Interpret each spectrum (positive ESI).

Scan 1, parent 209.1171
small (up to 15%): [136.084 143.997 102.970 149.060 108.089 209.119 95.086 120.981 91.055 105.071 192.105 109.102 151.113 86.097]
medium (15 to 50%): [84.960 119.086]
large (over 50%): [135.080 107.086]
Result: Composition C12H17O3+; not identified further. Retention time: 3.8 min.
Peak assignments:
- 209.119: C12H17O3+ (precursor)
- 149.060: C9H9O2+ loss of C3H8O
- 135.080: C9H11O+ loss of C3H6O2
- 119.086: C9H11+ loss of C3H6O3
- 107.086: C8H11+
- 95.086: C7H11+
- 91.055: C7H7+

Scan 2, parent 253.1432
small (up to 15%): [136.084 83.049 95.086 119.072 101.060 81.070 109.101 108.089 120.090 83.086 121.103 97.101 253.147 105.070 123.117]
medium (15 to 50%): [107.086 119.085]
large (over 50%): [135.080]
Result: C14H21O4+; most likely C14H20O4 as [M+H]+. No structure assigned. Class: Benzene and substituted derivatives. Retention time: 3.9 min.
Peak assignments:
- 135.080: C9H11O+
- 119.085: C9H11+
- 109.101: C8H13+
- 107.086: C8H11+
- 101.060: C5H9O2+
- 95.086: C7H11+
- 83.049: C5H7O+
- 81.070: C6H9+
Chance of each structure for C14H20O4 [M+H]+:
- Cc1ccc(C2OCC(CO)(CO)CO2)cc1C, p=0.26
- other, p=0.74

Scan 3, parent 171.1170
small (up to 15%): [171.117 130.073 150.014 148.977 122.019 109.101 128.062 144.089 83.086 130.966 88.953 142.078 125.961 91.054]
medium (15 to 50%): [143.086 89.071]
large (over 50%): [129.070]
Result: Composition C13H15+; not identified further. Retention time: 4.0 min.
Peak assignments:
- 171.117: C13H15+ (precursor)
- 143.086: C11H11+ loss of C2H4
- 129.070: C10H9+ loss of C3H6

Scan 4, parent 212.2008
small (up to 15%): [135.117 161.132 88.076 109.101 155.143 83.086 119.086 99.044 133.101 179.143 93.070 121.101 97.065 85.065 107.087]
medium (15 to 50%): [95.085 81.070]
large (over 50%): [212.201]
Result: Composition C13H26NO+; not identified further. Retention time: 4.1 min.
Peak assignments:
- 212.201: C13H26NO+ (precursor)
- 155.143: C10H19O+ loss of C3H7N
- 135.117: C10H15+ loss of C3H11NO
- 109.101: C8H13+
- 97.065: C6H9O+
- 95.085: C7H11+
- 93.070: C7H9+
- 88.076: C4H10NO+
- 85.065: C5H9O+
- 83.086: C6H11+
- 81.070: C6H9+

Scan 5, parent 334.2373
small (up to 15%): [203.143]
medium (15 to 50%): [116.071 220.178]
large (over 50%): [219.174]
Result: C20H32NO3+; most likely C20H31NO3 as [M+H]+. No structure assigned. Class: Carboxylic acids and derivatives. Retention time: 4.1 min.
Peak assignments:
- 219.174: C15H23O+
- 116.071: C5H10NO2+
Chance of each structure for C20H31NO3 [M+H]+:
- CC(C)(C)c1cc(CN2CCCC2C(=O)O)cc(C(C)(C)C)c1O (in silico), p=0.22
- other, p=0.78

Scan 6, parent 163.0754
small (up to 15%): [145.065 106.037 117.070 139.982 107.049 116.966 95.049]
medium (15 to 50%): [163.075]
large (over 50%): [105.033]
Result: Composition C10H11O2+; not identified further. Retention time: 4.2 min.
Peak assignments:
- 163.075: C10H11O2+ (precursor)
- 145.065: C10H9O+ loss of H2O
- 117.070: C9H9+ loss of CH2O2
- 105.033: C7H5O+ loss of C3H6O

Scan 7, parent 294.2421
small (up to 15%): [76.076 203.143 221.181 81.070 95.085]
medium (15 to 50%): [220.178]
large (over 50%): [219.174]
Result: C18H32NO2+; most likely C18H31NO2 as [M+H]+. No structure assigned. Class: Benzene and substituted derivatives. Retention time: 4.2 min.
Peak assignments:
- 219.174: C15H23O+ loss of C3H9NO
- 76.076: C3H10NO+
Chance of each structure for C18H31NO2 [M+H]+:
- 2,6-ditert-butyl-4-[(3-hydroxypropylamino)methyl]phenol, CC(C)(C)c1cc(CNCCCO)cc(C(C)(C)C)c1O, p=0.48
- CN(CCO)Cc1cc(C(C)(C)C)c(O)c(C(C)(C)C)c1, p=0.10
- CC(CO)NCc1cc(C(C)(C)C)c(O)c(C(C)(C)C)c1, p=0.04
- 2,6-ditert-butyl-4-[(2-hydroxypropylamino)methyl]phenol, CC(O)CNCc1cc(C(C)(C)C)c(O)c(C(C)(C)C)c1, p=0.03
- other, p=0.35

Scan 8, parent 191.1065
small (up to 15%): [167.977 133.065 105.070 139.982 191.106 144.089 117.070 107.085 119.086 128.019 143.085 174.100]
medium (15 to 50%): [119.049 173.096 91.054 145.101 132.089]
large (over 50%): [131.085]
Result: Composition C12H15O2+; not identified further. Retention time: 4.3 min.
Peak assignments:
- 191.106: C12H15O2+ (precursor)
- 173.096: C12H13O+ loss of H2O
- 145.101: C11H13+ loss of CH2O2
- 133.065: C9H9O+ loss of C3H6O
- 131.085: C10H11+ loss of C2H4O2
- 119.086: C9H11+ loss of C3H4O2
- 119.049: C8H7O+ loss of C4H8O
- 117.070: C9H9+ loss of C3H6O2
- 107.085: C8H11+ loss of C4H4O2
- 105.070: C8H9+ loss of C4H6O2
- 91.054: C7H7+

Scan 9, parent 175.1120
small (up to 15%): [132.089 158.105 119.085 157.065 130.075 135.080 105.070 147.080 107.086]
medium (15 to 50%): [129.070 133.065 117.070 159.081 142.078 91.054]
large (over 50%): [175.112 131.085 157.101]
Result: Composition C12H15O+; not identified further. Retention time: 4.3 min.
Peak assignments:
- 175.112: C12H15O+ (precursor)
- 159.081: C11H11O+ loss of CH4
- 157.101: C12H13+ loss of H2O
- 147.080: C10H11O+ loss of C2H4
- 142.078: C11H10+•
- 135.080: C9H11O+ loss of C3H4
- 133.065: C9H9O+ loss of C3H6
- 131.085: C10H11+ loss of C2H4O
- 129.070: C10H9+ loss of C2H6O
- 119.085: C9H11+ loss of C3H4O
- 117.070: C9H9+ loss of C3H6O
- 107.086: C8H11+ loss of C4H4O
- 105.070: C8H9+ loss of C4H6O
- 91.054: C7H7+ loss of C5H8O

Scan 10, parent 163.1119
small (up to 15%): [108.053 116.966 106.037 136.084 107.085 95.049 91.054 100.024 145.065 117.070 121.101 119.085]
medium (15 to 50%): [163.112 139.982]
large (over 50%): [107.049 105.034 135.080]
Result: Composition C11H15O+; not identified further. Retention time: 4.4 min.
Peak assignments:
- 163.112: C11H15O+ (precursor)
- 135.080: C9H11O+ loss of C2H4
- 107.049: C7H7O+ loss of C4H8
- 105.034: C7H5O+ loss of C4H10
Chance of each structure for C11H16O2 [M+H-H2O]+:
- 1-(4-ethoxyphenyl)propan-1-ol, CCOc1ccc(C(O)CC)cc1, p=0.18
- other, p=0.82

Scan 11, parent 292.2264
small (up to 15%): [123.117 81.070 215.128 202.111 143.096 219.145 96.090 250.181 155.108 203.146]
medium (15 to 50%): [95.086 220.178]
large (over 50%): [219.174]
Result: Composition C18H30NO2+; not identified further. Retention time: 4.4 min.
Peak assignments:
- 219.174: C15H23O+ loss of C3H7NO
- 95.086: C7H11+
- 81.070: C6H9+

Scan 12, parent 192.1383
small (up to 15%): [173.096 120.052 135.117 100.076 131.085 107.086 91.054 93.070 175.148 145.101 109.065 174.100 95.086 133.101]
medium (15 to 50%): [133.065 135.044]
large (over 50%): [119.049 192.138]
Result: Composition C12H18NO+; not identified further. Class: Benzene and substituted derivatives. Retention time: 4.4 min.
Peak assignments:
- 192.138: C12H18NO+ (precursor)
- 135.117: C10H15+ loss of C2H3NO
- 133.065: C9H9O+ loss of C3H9N
- 131.085: C10H11+ loss of C2H7NO
- 119.049: C8H7O+ loss of C4H11N
- 107.086: C8H11+ loss of C4H7NO
- 100.076: C5H10NO+ loss of C7H8

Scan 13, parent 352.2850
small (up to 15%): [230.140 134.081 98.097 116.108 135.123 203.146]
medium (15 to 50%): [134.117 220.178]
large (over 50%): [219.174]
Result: Composition C21H38NO3+; not identified further. Retention time: 4.4 min.
Peak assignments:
- 219.174: C15H23O+
- 134.117: C6H16NO2+
Chance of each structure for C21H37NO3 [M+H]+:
- CC(O)CN(Cc1cc(C(C)(C)C)c(O)c(C(C)(C)C)c1)CC(C)O, p=0.17
- CC(C)(C)c1cc(CN(CCCO)CCCO)cc(C(C)(C)C)c1O, p=0.09
- CC(CO)N(Cc1cc(C(C)(C)C)c(O)c(C(C)(C)C)c1)C(C)CO, p=0.05
- other, p=0.69

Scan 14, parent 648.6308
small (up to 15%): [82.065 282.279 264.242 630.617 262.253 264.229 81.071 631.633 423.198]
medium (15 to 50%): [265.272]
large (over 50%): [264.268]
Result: [M+H]+ of Cer 18:1;O2/24:1, C42H81NO3 (rule-based lipid annotation). Retention time: 4.5 min.
Peak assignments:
- 282.279: C18H36NO+
- 264.268: C18H34N+
- 82.065: C5H8N+

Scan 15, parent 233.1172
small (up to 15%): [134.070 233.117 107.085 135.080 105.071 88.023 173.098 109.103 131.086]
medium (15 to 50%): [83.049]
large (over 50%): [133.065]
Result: Composition C14H17O3+; not identified further. Retention time: 4.5 min.
Peak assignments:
- 233.117: C14H17O3+ (precursor)
- 135.080: C9H11O+ loss of C5H6O2
- 133.065: C9H9O+
- 107.085: C8H11+
- 83.049: C5H7O+

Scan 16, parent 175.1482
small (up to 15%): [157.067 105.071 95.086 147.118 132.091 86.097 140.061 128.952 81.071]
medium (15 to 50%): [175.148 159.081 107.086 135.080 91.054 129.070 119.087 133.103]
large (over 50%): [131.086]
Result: Composition C13H19+; not identified further. May be an in-source fragment. Retention time: 4.5 min.
Peak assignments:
- 175.148: C13H19+ (precursor)
- 131.086: C10H11+ loss of C3H8
- 107.086: C8H11+ loss of C5H8
- 105.071: C8H9+ loss of C5H10
- 95.086: C7H11+ loss of C6H8
- 91.054: C7H7+ loss of C6H12
- 81.071: C6H9+ loss of C7H10

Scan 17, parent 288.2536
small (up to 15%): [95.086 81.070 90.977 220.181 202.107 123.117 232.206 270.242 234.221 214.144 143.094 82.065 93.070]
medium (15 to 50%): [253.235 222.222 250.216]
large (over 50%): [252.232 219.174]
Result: C16H34NO3+; most likely C16H33NO3 as [M+H]+. No structure assigned. Retention time: 4.5 min.
Peak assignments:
- 270.242: C16H32NO2+ loss of H2O
- 252.232: C16H30NO+ loss of 2 H2O
- 234.221: C16H28N+ loss of 3 H2O
- 222.222: C15H28N+ loss of CH6O3
- 220.181: C15H24O+•
- 95.086: C7H11+
- 93.070: C7H9+
- 82.065: C5H8N+
- 81.070: C6H9+

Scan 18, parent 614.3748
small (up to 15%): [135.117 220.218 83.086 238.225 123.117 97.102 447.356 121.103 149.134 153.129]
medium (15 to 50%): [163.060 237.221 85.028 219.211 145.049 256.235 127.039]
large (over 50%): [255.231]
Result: C28H56NO13+; most likely C28H52O13 as [M+NH4]+. No structure assigned. Retention time: 4.5 min.
Peak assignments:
- 255.231: C16H31O2+
- 237.221: C16H29O+
- 219.211: C16H27+
- 163.060: C6H11O5+
- 145.049: C6H9O4+
- 135.117: C10H15+
- 127.039: C6H7O3+
- 97.102: C7H13+
- 85.028: C4H5O2+
- 83.086: C6H11+

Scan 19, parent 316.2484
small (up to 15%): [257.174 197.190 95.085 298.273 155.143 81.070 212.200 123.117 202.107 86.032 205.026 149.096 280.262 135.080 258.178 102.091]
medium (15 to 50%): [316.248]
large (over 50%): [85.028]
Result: Composition C17H34NO4+; not identified further. Class: Fatty Acyls. Retention time: 4.7 min.
Peak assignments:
- 316.248: C17H34NO4+ (precursor)
- 257.174: C14H25O4+ loss of C3H9N
- 212.200: C13H26NO+
- 202.107: C9H16NO4+
- 197.190: C13H25O+
- 155.143: C10H19O+
- 95.085: C7H11+
- 85.028: C4H5O2+
- 81.070: C6H9+

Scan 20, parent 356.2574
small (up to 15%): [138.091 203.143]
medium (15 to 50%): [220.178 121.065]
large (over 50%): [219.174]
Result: C23H34NO2+; most likely C23H33NO2 as [M+H]+. No structure assigned. Retention time: 4.7 min.
Peak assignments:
- 219.174: C15H23O+
- 138.091: C8H12NO+
- 121.065: C8H9O+

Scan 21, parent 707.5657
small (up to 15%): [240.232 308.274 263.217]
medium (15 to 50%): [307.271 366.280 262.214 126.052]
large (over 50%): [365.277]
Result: Composition C38H76N4NaO6+; not identified further. Class: Carboxylic acids and derivatives. Retention time: 4.7 min.
Peak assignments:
- 240.232: C15H30NO+
- 126.052: C4H9NNaO2+

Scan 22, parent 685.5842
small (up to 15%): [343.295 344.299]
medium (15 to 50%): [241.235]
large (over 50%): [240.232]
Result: Composition C38H77N4O6+; not identified further. Retention time: 4.7 min.
Peak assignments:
- 343.295: C19H39N2O3+
- 240.232: C15H30NO+
Chance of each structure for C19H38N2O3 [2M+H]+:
- Lauramidopropyl betaine, CCCCCCCCCCCC(=O)NCCC[N+](C)(C)CC(=O)[O-], p=0.30
- other, p=0.70

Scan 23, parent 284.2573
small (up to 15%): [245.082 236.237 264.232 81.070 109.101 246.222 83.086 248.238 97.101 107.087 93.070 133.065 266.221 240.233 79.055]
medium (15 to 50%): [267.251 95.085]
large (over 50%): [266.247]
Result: Composition C17H34NO2+; not identified further. Retention time: 4.8 min.
Peak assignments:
- 266.247: C17H32NO+ loss of H2O
- 248.238: C17H30N+ loss of 2 H2O
- 240.233: C15H30NO+ loss of C2H4O
- 236.237: C16H30N+ loss of CH4O2
- 109.101: C8H13+
- 97.101: C7H13+
- 95.085: C7H11+
- 93.070: C7H9+
- 83.086: C6H11+
- 81.070: C6H9+
- 79.055: C6H7+

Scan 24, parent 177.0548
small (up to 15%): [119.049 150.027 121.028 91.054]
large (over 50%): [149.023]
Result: Composition C10H9O3+; not identified further. May be an in-source fragment. Retention time: 4.8 min.
Peak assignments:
- 149.023: C8H5O3+ loss of C2H4
- 119.049: C8H7O+ loss of C2H2O2

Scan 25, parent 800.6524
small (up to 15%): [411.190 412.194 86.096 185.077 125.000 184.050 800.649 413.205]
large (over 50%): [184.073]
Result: Level 3: PC O-38:2 | C46H90NO7P | [M+H]+. Retention time: 4.9 min.
Peak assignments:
- 800.649: C46H91NO7P+ (precursor)
- 184.073: C5H15NO4P+
- 125.000: C2H6O4P+
- 86.096: C5H12N+

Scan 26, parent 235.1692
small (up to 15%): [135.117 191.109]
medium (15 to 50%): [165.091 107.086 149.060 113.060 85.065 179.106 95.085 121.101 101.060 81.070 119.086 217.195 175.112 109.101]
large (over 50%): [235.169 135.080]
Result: C15H23O2+; most likely C15H22O2 as [M+H]+. No structure assigned. Retention time: 4.9 min.
Peak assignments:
- 235.169: C15H23O2+ (precursor)
- 179.106: C11H15O2+ loss of C4H8
- 175.112: C12H15O+ loss of C3H8O
- 165.091: C10H13O2+ loss of C5H10
- 149.060: C9H9O2+ loss of C6H14
- 135.117: C10H15+
- 135.080: C9H11O+
- 119.086: C9H11+
- 113.060: C6H9O2+
- 109.101: C8H13+
- 107.086: C8H11+
- 101.060: C5H9O2+
- 95.085: C7H11+
- 85.065: C5H9O+
- 81.070: C6H9+

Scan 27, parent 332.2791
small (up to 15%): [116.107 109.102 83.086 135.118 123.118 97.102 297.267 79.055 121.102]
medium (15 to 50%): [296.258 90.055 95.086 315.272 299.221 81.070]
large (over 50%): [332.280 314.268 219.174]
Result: Composition C18H38NO4+; not identified further. Retention time: 4.9 min.
Peak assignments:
- 332.280: C18H38NO4+ (precursor)
- 314.268: C18H36NO3+ loss of H2O
- 296.258: C18H34NO2+ loss of 2 H2O
- 219.174: C15H23O+
- 116.107: C6H14NO+
- 95.086: C7H11+
- 90.055: C3H8NO2+
- 83.086: C6H11+
- 81.070: C6H9+
- 79.055: C6H7+

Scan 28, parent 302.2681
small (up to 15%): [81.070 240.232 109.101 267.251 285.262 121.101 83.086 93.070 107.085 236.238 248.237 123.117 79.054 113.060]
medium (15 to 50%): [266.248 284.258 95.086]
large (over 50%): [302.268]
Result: Composition C17H36NO3+; not identified further. Retention time: 4.9 min.
Peak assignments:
- 302.268: C17H36NO3+ (precursor)
- 284.258: C17H34NO2+ loss of H2O
- 266.248: C17H32NO+ loss of 2 H2O
- 248.237: C17H30N+ loss of 3 H2O
- 240.232: C15H30NO+ loss of C2H6O2
- 236.238: C16H30N+ loss of CH6O3
- 113.060: C6H9O2+
- 109.101: C8H13+
- 107.085: C8H11+
- 95.086: C7H11+
- 93.070: C7H9+
- 83.086: C6H11+
- 81.070: C6H9+
- 79.054: C6H7+

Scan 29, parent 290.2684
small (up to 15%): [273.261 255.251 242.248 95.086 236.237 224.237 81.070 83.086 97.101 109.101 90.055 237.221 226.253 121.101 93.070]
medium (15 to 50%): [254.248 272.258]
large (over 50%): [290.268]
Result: Composition C16H36NO3+; not identified further. Retention time: 4.9 min.
Peak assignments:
- 290.268: C16H36NO3+ (precursor)
- 272.258: C16H34NO2+ loss of H2O
- 254.248: C16H32NO+ loss of 2 H2O
- 242.248: C15H32NO+ loss of CH4O2
- 237.221: C16H29O+ loss of 2 H2O + NH3
- 236.237: C16H30N+ loss of 3 H2O
- 226.253: C15H32N+ loss of CH2O2 + H2O
- 224.237: C15H30N+ loss of CH6O3
- 109.101: C8H13+
- 97.101: C7H13+
- 95.086: C7H11+
- 93.070: C7H9+
- 90.055: C3H8NO2+
- 83.086: C6H11+
- 81.070: C6H9+

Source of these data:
The study covers: Homo sapiens, Propionibacterium acnes
Mass spectrometer: Q Exactive
Study design: Hair follicle extracts were analysed to detect propimycin, a cyclic peptide potentially produced by Propionibacterium acnes in skin pores. Untargeted LC-MS was combined with targeted analysis. Samples include patient follicle extracts, colony samples, blanks and standards.
Preparation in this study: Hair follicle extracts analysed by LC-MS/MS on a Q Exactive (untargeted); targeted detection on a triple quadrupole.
Dataset: hair follicles propimycin detection
Repository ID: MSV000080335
